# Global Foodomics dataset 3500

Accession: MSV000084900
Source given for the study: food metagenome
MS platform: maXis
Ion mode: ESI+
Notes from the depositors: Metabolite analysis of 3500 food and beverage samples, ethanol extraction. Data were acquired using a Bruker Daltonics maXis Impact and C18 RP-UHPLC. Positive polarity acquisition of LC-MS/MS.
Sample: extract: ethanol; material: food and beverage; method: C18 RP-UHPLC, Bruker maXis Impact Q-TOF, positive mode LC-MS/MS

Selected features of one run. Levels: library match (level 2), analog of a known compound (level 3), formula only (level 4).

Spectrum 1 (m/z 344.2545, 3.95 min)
mz:70.0677 int:438
mz:72.0821 int:1974
mz:86.0966 int:10000 (C5H12N+)
mz:87.0997 int:356
mz:100.0799 int:397
mz:107.0498 int:1696 (C7H7O+)
mz:110.0718 int:1005 (C5H8N3+)
mz:120.0793 int:382
mz:127.0857 int:349
mz:129.1028 int:508 (C6H13N2O+)
mz:132.1008 int:742
mz:137.0606 int:445 (C8H9O2+)
mz:147.0456 int:512
mz:150.0776 int:386
mz:156.0782 int:460
mz:169.0790 int:427
mz:183.1499 int:482 (C10H19N2O+)
mz:185.1646 int:8613 (C10H21N2O+)
mz:186.1667 int:983
mz:207.0730 int:352
mz:231.1699 int:1232 (C11H23N2O3+)
mz:251.0894 int:1176
Annotation: C17H34N3O4+; most likely C17H33N3O4 as [M+H]+. No structure assigned. Estimated probability 0.97.

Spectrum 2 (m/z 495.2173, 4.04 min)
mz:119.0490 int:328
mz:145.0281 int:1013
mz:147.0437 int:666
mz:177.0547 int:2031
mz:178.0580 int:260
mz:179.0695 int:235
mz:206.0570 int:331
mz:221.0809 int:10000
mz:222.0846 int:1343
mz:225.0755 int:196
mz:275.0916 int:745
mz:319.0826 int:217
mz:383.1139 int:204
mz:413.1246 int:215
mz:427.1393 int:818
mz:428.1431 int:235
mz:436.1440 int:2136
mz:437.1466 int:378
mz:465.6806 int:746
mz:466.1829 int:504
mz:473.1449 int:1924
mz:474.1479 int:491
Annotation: Unknown.

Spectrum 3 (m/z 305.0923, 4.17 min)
mz:146.0950 int:142
mz:192.1009 int:107
mz:231.0927 int:261
mz:232.0774 int:114
mz:241.0764 int:143
mz:258.0802 int:361
mz:259.0866 int:10000 (C17H11N2O+ (CH2O2 lost))
mz:260.0908 int:1725
mz:261.0922 int:147
mz:277.0972 int:2184 (C17H13N2O2+ (CO lost))
mz:278.1008 int:362
mz:287.0825 int:187
mz:305.0909 int:210 (C18H13N2O3+ (precursor))
Annotation: C18H13N2O3+; most likely C18H12N2O3 as [M+H]+. No structure assigned. Estimated probability 0.98.
Possible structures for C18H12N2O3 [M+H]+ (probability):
  O=C(O)c1cc2c([nH]c3ccccc32)c(-c2ccc(O)cc2)n1 (47%)
  O=C(O)c1cc2c([nH]c3ccccc32)c(-c2cccc(O)c2)n1 (13%)
  6-phenoxy-9H-pyrido[3,4-b]indole-3-carboxylic acid, O=C(O)c1cc2c(cn1)[nH]c1ccc(Oc3ccccc3)cc12 (5%)
  other (35%)

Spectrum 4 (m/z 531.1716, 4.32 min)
mz:85.0279 int:351
mz:86.0969 int:454
mz:107.0486 int:2993 (C7H7O+)
mz:108.0517 int:272
mz:110.0710 int:935
mz:121.0286 int:529 (C7H5O2+)
mz:127.0380 int:416 (C6H7O3+)
mz:129.1028 int:529
mz:136.0749 int:322
mz:140.0714 int:300
mz:147.0444 int:862 (C9H7O2+)
mz:169.1331 int:307
mz:175.0394 int:2671 (C10H7O3+)
mz:176.0422 int:343
mz:207.0654 int:10000 (C11H11O4+)
mz:208.0675 int:1168
mz:221.0782 int:291
mz:226.1177 int:276
mz:251.0931 int:654
mz:263.0921 int:2217 (C14H15O5+)
mz:291.0880 int:302
mz:351.1077 int:296
Annotation: Ion formula C23H31O14+; adduct and structure open. Estimated probability 1.00.

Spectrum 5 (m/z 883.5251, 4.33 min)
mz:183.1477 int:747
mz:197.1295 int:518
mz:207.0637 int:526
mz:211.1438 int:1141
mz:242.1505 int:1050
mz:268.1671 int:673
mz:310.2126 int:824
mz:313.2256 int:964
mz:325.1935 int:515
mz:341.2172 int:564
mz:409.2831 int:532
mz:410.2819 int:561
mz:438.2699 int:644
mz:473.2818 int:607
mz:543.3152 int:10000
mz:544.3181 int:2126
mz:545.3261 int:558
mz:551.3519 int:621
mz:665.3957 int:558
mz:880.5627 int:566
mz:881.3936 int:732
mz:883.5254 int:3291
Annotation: No annotation.

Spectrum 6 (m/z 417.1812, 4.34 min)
mz:107.0491 int:6421 (C7H7O+)
mz:108.0526 int:521
mz:130.0649 int:2311 (C9H8N+)
mz:131.0682 int:218
mz:144.0804 int:530 (C10H10N+)
mz:146.0603 int:1836 (C9H8NO+)
mz:147.0634 int:225
mz:165.0546 int:737 (C9H9O3+)
mz:170.0607 int:225
mz:188.0707 int:10000 (C11H10NO2+)
mz:189.0737 int:1296
mz:200.0705 int:337
mz:205.0972 int:290
mz:207.0655 int:625 (C11H11O4+)
mz:234.0915 int:1315 (C16H12NO+)
mz:235.0944 int:316
mz:248.1070 int:229
mz:251.0922 int:412
mz:294.1129 int:3689 (C18H16NO3+)
mz:295.1158 int:719
mz:357.1338 int:1171
mz:358.1379 int:253
Annotation: C25H25N2O4+; most likely C25H24N2O4 as [M+H]+. No structure assigned. Estimated probability 0.99.

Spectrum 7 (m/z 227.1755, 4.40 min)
mz:69.0698 int:899 (C5H9+)
mz:70.0653 int:581 (C4H8N+)
mz:72.0465 int:559
mz:84.0814 int:669 (C5H10N+)
mz:86.0968 int:6934 (C5H12N+)
mz:87.1003 int:729
mz:97.0639 int:707 (C6H9O+)
mz:98.0956 int:1382 (C6H12N+)
mz:110.9727 int:417
mz:113.0360 int:811
mz:114.0396 int:510
mz:114.0922 int:3306 (C6H12NO+)
mz:115.0342 int:696
mz:119.0493 int:471 (C8H7O+)
mz:126.0925 int:532
mz:141.0501 int:444
mz:154.1591 int:10000 (C10H20N+ (C2H3NO2 lost))
mz:155.1604 int:1031
mz:182.1540 int:1206 (C11H20NO+ (CH3NO lost))
mz:184.0683 int:482
mz:199.1810 int:1190 (C11H23N2O+ (CO lost))
mz:227.1738 int:1003 (C12H23N2O2+ (precursor))
Annotation: C12H23N2O2+; most likely C12H22N2O2 as [M+H]+. No structure assigned. Estimated probability 0.96.
Possible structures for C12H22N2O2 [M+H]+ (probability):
  Cyclo(L-leucyl-leucyl), CC(C)CC1NC(=O)C(CC(C)C)NC1=O (51%)
  Cyclo-(Leu-Ile), CCC(C)C1N=C(O)C(CC(C)C)N=C1O (4%)
  other (45%)

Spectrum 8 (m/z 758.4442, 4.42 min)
mz:169.1342 int:6396 (C9H17N2O+)
mz:197.1286 int:9976 (C10H17N2O2+)
mz:213.1599 int:1520 (C11H21N2O2+)
mz:235.1082 int:1406 (C12H15N2O3+)
mz:284.1617 int:2206 (C14H18N7+)
mz:310.2129 int:10000 (C16H28N3O3+)
mz:311.2142 int:1515
mz:314.1499 int:3726 (C17H20N3O3+)
mz:332.1602 int:2347 (C17H22N3O4+)
mz:397.2435 int:1741
mz:403.2333 int:3711
mz:409.2818 int:2834 (C21H37N4O4+)
mz:431.2284 int:9229
mz:432.2340 int:2462
mz:496.3100 int:1771 (C19H42N7O8+)
mz:516.3170 int:2130
mz:544.3135 int:8975 (C28H42N5O6+)
mz:545.3169 int:3162
mz:615.3876 int:2070
mz:625.3704 int:1442 (C33H49N6O6+)
mz:643.3813 int:8477 (C33H51N6O7+)
mz:644.3840 int:4436
Annotation: C38H60N7O9+; most likely C38H59N7O9 as [M+H]+. No structure assigned. Estimated probability 0.99.
Possible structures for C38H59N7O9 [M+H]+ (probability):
  CC(C)CC(NC(=O)C(NC(=O)C1CCCN1C(=O)C(CO)NC(=O)C(N)Cc1ccccc1)C(C)C)C(=O)NC(C(=O)N1CCCC1C(=O)O)C(C)C (in silico) (13%)
  CCC(C)C(NC(=O)C(NC(=O)C1CCCN1C(=O)C(CO)NC(=O)C(N)Cc1ccccc1)C(C)C)C(=O)NC(C(=O)N1CCCC1C(=O)O)C(C)C (in silico) (4%)
  other (83%)

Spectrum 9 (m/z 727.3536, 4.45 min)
mz:107.0490 int:10000 (C7H7O+)
mz:110.0717 int:2788
mz:188.0697 int:2201
mz:205.0980 int:1517
mz:207.0634 int:1472
mz:221.0807 int:1232
mz:236.1086 int:2175
mz:251.0922 int:1484 (C14H11N4O+)
mz:293.1500 int:1431
mz:294.1131 int:3989
mz:311.1386 int:4072
mz:316.1295 int:1528
mz:325.1896 int:1217
mz:394.1946 int:1232 (C20H26F2N3O3+)
mz:421.1852 int:1213
mz:453.2480 int:1289
mz:501.2517 int:1492
mz:579.2888 int:1255
mz:632.3139 int:2374
mz:632.8138 int:2725
mz:647.3144 int:3850
mz:647.8183 int:3083
Annotation: Level 4: C39H44F2N8O4 | [M+H]+.

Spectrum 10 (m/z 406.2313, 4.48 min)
mz:107.0489 int:367
mz:162.0516 int:134
mz:180.0631 int:4443 (C7H11NNaO3+)
mz:181.0661 int:332
mz:247.1429 int:1188
mz:248.1445 int:169
mz:275.1366 int:241
mz:292.1651 int:173
mz:293.1471 int:10000 (C13H22N2NaO4+)
mz:294.1509 int:1377
mz:295.1536 int:217
mz:406.2312 int:4551 (C19H33N3NaO5+ (precursor))
Annotation: C19H33N3NaO5+; most likely C19H33N3O5 as [M+Na]+. No structure assigned. Estimated probability 0.97.

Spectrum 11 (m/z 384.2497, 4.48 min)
mz:70.0655 int:1283 (C4H8N+)
mz:86.0971 int:139
mz:107.0486 int:437 (C7H7O+)
mz:110.0717 int:109
mz:112.0756 int:8916 (C6H10NO+)
mz:113.0779 int:795
mz:121.0304 int:124
mz:140.0704 int:10000 (C7H10NO2+)
mz:141.0732 int:648
mz:181.0488 int:105
mz:225.1604 int:540 (C12H21N2O2+)
mz:226.1628 int:109
mz:253.1539 int:233
Annotation: C19H34N3O5+; most likely C19H33N3O5 as [M+H]+. No structure assigned. Estimated probability 0.94.

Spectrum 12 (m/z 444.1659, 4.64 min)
mz:107.0494 int:3687 (C7H7O+)
mz:151.0756 int:10000 (C9H11O2+)
mz:175.0739 int:1538
mz:201.0550 int:7236 (C12H9O3+)
mz:213.0544 int:2062 (C13H9O3+)
mz:277.0873 int:1718
mz:291.1036 int:2120 (C22H13N+•)
mz:292.1074 int:2311
mz:304.0738 int:2510
mz:307.0964 int:1555 (C19H15O4+)
mz:308.1037 int:1503 (C19H16O4+•)
mz:309.1111 int:1836 (C19H17O4+)
mz:319.0959 int:4729 (C20H15O4+)
mz:320.1038 int:3550 (C20H16O4+•)
mz:321.0767 int:1880
mz:321.1111 int:4609 (C20H17O4+)
mz:323.1263 int:1947
mz:336.0991 int:3044 (C20H16O5+•)
mz:339.1234 int:4255 (C20H19O5+)
mz:351.1228 int:9004 (C21H19O5+ (C2H7NO3 lost))
mz:352.1255 int:2905
mz:398.3407 int:4080
Annotation: Ion formula C23H26NO8+; adduct and structure open. Estimated probability 0.97.

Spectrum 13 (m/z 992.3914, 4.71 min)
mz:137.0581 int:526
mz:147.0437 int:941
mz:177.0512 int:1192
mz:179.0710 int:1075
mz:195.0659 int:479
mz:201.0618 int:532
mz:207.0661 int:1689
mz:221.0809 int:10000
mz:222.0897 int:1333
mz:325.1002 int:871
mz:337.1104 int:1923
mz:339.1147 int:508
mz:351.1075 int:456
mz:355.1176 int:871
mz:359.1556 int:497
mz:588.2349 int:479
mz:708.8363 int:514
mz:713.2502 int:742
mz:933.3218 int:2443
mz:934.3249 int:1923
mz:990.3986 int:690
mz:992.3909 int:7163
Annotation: Unassigned.

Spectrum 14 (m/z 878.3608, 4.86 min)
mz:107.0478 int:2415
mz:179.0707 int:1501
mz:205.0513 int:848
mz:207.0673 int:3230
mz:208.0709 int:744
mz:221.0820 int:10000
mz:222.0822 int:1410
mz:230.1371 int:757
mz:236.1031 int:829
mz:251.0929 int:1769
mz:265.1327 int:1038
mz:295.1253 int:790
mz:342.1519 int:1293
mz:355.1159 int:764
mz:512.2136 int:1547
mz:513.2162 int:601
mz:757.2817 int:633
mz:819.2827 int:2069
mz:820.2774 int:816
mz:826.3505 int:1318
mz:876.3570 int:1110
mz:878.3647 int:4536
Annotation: Not annotated.

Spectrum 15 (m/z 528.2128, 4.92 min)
mz:107.0492 int:5269 (C7H7O+)
mz:108.0522 int:320
mz:130.0648 int:2502 (C9H8N+)
mz:132.0804 int:745 (C9H10N+)
mz:153.0667 int:521 (C7H9N2O2+)
mz:159.0941 int:377
mz:187.0865 int:878 (C11H11N2O+)
mz:188.0710 int:3411 (C11H10NO2+)
mz:189.0739 int:381
mz:205.0974 int:2423 (C11H13N2O2+)
mz:206.0997 int:474
mz:236.1075 int:1160 (C16H14NO+)
mz:270.1236 int:4128 (C15H16N3O2+)
mz:271.1281 int:727
mz:275.1623 int:1954 (C15H21N3O2+•)
mz:298.1196 int:933 (C16H16N3O3+)
mz:301.1553 int:656 (C17H21N2O3+)
mz:316.1291 int:10000 (C16H18N3O4+)
mz:317.1312 int:1992
mz:318.1309 int:334
mz:328.1296 int:764 (C17H18N3O4+)
mz:469.1431 int:344
Annotation: C30H30N3O6+; most likely C30H29N3O6 as [M+H]+. No structure assigned. Estimated probability 0.95.

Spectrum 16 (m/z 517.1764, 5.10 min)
mz:107.0491 int:1141 (C7H7O+)
mz:108.0544 int:209
mz:120.0825 int:135
mz:137.0953 int:189
mz:165.0529 int:196
mz:165.0922 int:157
mz:207.0633 int:157
mz:236.1041 int:140
mz:251.0888 int:188
mz:293.1449 int:364
mz:365.1198 int:153
mz:377.1254 int:166
mz:406.2303 int:533
mz:407.2299 int:152
mz:471.1715 int:10000 (C21H21F2N8O3+ (CH2O2 lost))
mz:472.1744 int:3899
mz:473.1753 int:597
mz:489.1798 int:3372 (C21H23F2N8O4+ (CO lost))
mz:490.1853 int:1720
mz:491.1953 int:153
mz:500.1645 int:140
mz:517.1754 int:2600 (C22H23F2N8O5+ (precursor))
Annotation: C22H23F2N8O5+ fits the precursor and fragments; [M+H]+ of C22H22F2N8O5. Structure not assigned.

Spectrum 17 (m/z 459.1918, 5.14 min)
mz:86.0970 int:712 (C5H12N+)
mz:107.0486 int:8325 (C7H7O+)
mz:108.0526 int:1193
mz:130.0639 int:2654
mz:159.0917 int:5723 (C10H11N2+)
mz:160.0944 int:1251
mz:187.0843 int:1897
mz:188.0715 int:6602 (C11H10NO2+)
mz:189.0734 int:1074
mz:201.1019 int:10000 (C12H13N2O+)
mz:202.1047 int:1482
mz:205.0967 int:4131 (C11H13N2O2+)
mz:229.0950 int:3247 (C10H15NO5+•)
mz:230.1021 int:566 (C10H16NO5+)
mz:236.1035 int:2246 (C13H16O4+•)
mz:237.1180 int:586
mz:247.1063 int:8208
mz:248.1123 int:1864
mz:294.1104 int:1436
mz:302.1600 int:804
mz:334.1093 int:613
mz:456.2380 int:797
Annotation: C27H27N2O5+; most likely C27H26N2O5 as [M+H]+. No structure assigned. Estimated probability 0.98.

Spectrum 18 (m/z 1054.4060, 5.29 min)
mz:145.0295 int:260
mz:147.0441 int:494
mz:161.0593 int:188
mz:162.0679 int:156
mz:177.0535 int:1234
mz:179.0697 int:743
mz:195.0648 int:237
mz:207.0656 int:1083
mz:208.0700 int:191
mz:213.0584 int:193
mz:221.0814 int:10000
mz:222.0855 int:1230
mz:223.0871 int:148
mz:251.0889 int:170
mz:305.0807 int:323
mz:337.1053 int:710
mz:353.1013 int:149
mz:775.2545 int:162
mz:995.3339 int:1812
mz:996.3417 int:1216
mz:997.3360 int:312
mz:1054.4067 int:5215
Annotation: Unassigned.

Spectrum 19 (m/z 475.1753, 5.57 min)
mz:107.0487 int:514 (C7H7O+)
mz:117.0325 int:511 (C8H5O+)
mz:136.0510 int:213
mz:137.0601 int:201
mz:145.0287 int:2898 (C9H5O2+)
mz:146.0319 int:423
mz:149.0613 int:496
mz:151.0379 int:187
mz:151.0751 int:566 (C9H11O2+)
mz:161.0592 int:1136 (C10H9O2+)
mz:162.0674 int:203
mz:175.0765 int:591
mz:177.0546 int:10000 (C10H9O3+)
mz:178.0577 int:1519
mz:219.0647 int:718 (C12H11O4+)
mz:245.0815 int:540 (C14H13O4+)
mz:253.0887 int:900
mz:259.1003 int:226
mz:285.1118 int:3708 (C17H17O4+)
mz:286.1147 int:558
mz:369.1328 int:1177 (C21H21O6+)
mz:370.1368 int:265
Annotation: C28H27O7+; most likely C28H26O7 as [M+H]+. No structure assigned. Estimated probability 0.97.
Possible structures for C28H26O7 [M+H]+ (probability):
  COc1cc(C=CC(=O)C(Cc2ccc(O)cc2)C(=O)C=Cc2ccc(O)c(OC)c2)ccc1O (48%)
  COc1cc(C=CC(=O)CC(=O)C=Cc2ccc(O)c(OCCc3ccccc3O)c2)ccc1O (4%)
  COc1cc(C=CC(=O)CC(=O)C=Cc2ccc(OCc3ccc(O)cc3)c(OC)c2)ccc1O (in silico) (3%)
  other (45%)

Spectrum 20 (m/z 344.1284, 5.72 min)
mz:167.0858 int:104
mz:194.0966 int:1350 (C14H12N+)
mz:195.0792 int:117
mz:195.0989 int:241
mz:204.0804 int:1704 (C15H10N+)
mz:205.0851 int:464
mz:207.0679 int:490
mz:208.0736 int:101
mz:219.0708 int:104
mz:221.0820 int:174
mz:222.0914 int:10000 (C15H12NO+)
mz:223.0943 int:1643
mz:224.0984 int:157
mz:232.0762 int:5620 (C16H10NO+)
mz:233.0815 int:1896
mz:234.0837 int:275
mz:236.0696 int:104
mz:249.0778 int:296
mz:250.0862 int:5601 (C16H12NO2+ (C6H6O lost))
mz:251.0892 int:690
Annotation: C22H18NO3+; most likely C22H17NO3 as [M+H]+. No structure assigned. Estimated probability 1.00.

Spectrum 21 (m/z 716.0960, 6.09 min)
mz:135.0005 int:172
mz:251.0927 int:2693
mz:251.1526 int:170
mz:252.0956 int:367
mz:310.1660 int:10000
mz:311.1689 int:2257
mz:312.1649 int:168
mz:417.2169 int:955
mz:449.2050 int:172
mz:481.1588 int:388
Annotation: Not annotated.

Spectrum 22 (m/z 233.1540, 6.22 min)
mz:84.9604 int:355
mz:91.0537 int:779 (C7H7+)
mz:105.0705 int:1344 (C8H9+)
mz:107.0862 int:1276 (C8H11+)
mz:115.0542 int:728 (C9H7+)
mz:117.0713 int:942
mz:133.0650 int:377
mz:135.0803 int:10000 (C9H11O+ (C6H10O lost))
mz:136.0848 int:1053
mz:199.9762 int:471
Annotation: Ion formula C15H21O2+; adduct and structure open. Estimated probability 0.99.

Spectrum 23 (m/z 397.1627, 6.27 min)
mz:176.0448 int:240
mz:201.0521 int:1199 (C10H10NaO3+)
mz:202.0538 int:164
mz:203.0678 int:221 (C10H12NaO3+)
mz:213.0872 int:144
mz:216.0757 int:10000 (C11H13NaO3+•)
mz:217.0802 int:1260
mz:234.0862 int:202
mz:397.1617 int:3198 (C21H26NaO6+ (precursor))
Annotation: Neutral formula C21H26O6 ([M+Na]+); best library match 4-[2-(2,6-dimethoxy-4-prop-2-enylphenoxy)-1-hydroxypropyl]-2-methoxyphenol, SMILES C=CCc1cc(OC)c(OC(C)C(O)c2ccc(O)c(OC)c2)c(OC)c1.

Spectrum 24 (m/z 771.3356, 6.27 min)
mz:216.0759 int:1367 (C11H13NaO3+•)
mz:217.0815 int:277
mz:397.1624 int:10000 (C21H26NaO6+)
mz:398.1658 int:2450
mz:399.1683 int:364
Annotation: Ion formula C42H52NaO12+; adduct and structure open. Estimated probability 0.94.

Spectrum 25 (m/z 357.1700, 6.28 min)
mz:103.0543 int:1229 (C8H7+)
mz:105.0703 int:2089 (C8H9+)
mz:118.0413 int:2822 (C8H6O+•)
mz:121.0635 int:497
mz:122.0725 int:549
mz:124.0516 int:1637 (C7H8O2+•)
mz:131.0483 int:556 (C9H7O+)
mz:133.0646 int:5068 (C9H9O+)
mz:134.0712 int:839
mz:135.0435 int:519 (C8H7O2+)
mz:135.0798 int:1169 (C9H11O+)
mz:137.0595 int:585 (C8H9O2+)
mz:147.0445 int:595 (C9H7O2+)
mz:150.0673 int:2869 (C9H10O2+•)
mz:151.0738 int:849
mz:161.0600 int:1434 (C10H9O2+)
mz:163.0740 int:624
mz:164.0835 int:610
mz:165.0913 int:5239 (C10H13O2+)
mz:166.0950 int:424
mz:193.0859 int:10000 (C11H13O3+ (piece *Oc1c(OC)cc(CC=C)cc1OC))
mz:194.0890 int:640
Annotation: [M+H-H2O]+, C21H26O6, C=CCc1cc(OC)c(OC(C)C(O)c2ccc(O)c(OC)c2)c(OC)c1, 4-[2-(2,6-dimethoxy-4-prop-2-enylphenoxy)-1-hydroxypropyl]-2-methoxyphenol [level 2]
